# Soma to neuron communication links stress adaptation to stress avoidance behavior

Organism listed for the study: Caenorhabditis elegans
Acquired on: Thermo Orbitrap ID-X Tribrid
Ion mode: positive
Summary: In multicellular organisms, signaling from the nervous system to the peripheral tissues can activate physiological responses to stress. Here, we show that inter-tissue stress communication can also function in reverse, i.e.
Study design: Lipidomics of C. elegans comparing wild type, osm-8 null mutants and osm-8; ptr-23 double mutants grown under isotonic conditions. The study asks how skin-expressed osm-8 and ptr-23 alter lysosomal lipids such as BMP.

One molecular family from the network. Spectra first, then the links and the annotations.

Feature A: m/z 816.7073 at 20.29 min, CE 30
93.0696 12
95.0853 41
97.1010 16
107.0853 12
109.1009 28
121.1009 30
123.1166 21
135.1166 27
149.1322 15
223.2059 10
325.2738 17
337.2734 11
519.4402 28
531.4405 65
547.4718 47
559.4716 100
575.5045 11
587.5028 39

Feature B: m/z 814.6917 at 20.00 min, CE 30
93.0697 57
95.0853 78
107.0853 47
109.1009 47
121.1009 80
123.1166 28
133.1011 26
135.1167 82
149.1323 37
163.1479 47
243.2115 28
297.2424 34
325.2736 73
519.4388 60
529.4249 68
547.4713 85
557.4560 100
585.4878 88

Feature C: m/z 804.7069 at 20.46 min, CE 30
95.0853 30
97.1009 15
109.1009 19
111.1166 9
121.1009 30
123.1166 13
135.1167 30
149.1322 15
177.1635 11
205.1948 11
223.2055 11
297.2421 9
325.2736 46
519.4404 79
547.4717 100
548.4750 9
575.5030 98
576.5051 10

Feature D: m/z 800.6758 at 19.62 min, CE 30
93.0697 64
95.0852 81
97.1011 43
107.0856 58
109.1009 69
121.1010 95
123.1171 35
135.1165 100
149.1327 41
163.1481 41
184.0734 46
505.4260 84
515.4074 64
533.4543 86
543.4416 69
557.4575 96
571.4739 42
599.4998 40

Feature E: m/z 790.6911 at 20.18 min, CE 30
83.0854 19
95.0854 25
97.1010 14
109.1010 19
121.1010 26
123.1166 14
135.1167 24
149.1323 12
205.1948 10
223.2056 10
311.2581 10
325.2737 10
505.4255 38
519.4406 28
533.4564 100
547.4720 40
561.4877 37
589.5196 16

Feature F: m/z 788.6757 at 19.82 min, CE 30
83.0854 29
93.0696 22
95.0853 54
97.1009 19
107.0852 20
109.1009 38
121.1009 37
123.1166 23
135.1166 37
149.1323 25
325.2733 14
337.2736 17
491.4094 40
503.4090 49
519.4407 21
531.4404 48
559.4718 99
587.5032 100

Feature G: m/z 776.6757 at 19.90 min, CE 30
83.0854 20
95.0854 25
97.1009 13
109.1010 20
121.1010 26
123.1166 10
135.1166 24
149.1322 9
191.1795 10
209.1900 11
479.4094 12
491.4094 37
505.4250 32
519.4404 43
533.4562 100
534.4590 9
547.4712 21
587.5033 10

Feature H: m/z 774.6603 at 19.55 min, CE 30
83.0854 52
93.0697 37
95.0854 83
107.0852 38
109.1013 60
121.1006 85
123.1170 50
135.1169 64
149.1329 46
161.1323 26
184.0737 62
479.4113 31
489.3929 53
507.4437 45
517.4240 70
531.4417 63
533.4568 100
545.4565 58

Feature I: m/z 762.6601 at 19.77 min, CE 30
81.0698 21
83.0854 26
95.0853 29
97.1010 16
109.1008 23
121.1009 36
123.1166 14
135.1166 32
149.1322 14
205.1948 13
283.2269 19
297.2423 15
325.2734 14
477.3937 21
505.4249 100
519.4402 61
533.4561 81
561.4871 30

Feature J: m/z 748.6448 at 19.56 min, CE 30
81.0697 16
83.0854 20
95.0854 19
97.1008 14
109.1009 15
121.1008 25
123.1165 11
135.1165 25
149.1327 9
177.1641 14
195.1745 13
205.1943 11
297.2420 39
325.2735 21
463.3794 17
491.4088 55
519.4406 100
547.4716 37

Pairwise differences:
E vs I: delta m/z 28.0310, +C2H4
C vs I: delta m/z 42.0468, +C3H6
I vs J: delta m/z 14.0153, +CH2
G vs I: delta m/z 14.0157, +CH2
F vs I: delta m/z 26.0156, +C2H2
H vs I: delta m/z 12.0002, +C
A vs E: delta m/z 26.0162, +C2H2
B vs E: delta m/z 24.0006, +C2
D vs G: delta m/z 24.0000, +C2

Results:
I: triacylglycerol; TG 44:3; C47H84O6; [M+NH4]+.
E: triacylglycerol; TG 46:3; C49H88O6; [M+NH4]+. Only the total of carbons and double bonds is known.
C: Lipid: TG 47:3 (C50H90O6, [M+NH4]+). Sum composition; the individual chains are not resolved.
J: [M+NH4]+ of TG 43:3, C46H82O6 (rule-based lipid annotation).
G: Level 3: TG 45:3 | C48H86O6 | [M+NH4]+. Only the total of carbons and double bonds is known.
F: Ion formula C49H90NO6+; adduct and structure open. Likely class: Glycerolipids.
H: Level 3: TG 45:4 | C48H84O6 | [M+NH4]+.
A: Lipid: TG 48:4 (C51H90O6, [M+NH4]+).
B: Main product ions: 585.4878 C38H65O4+, 557.4560 C36H61O4+. Ion formula C51H92NO6+; adduct and structure open. Likely class: Glycerolipids.
D: Formula only (level 4): ion C50H90NO6+; adduct uncertain.
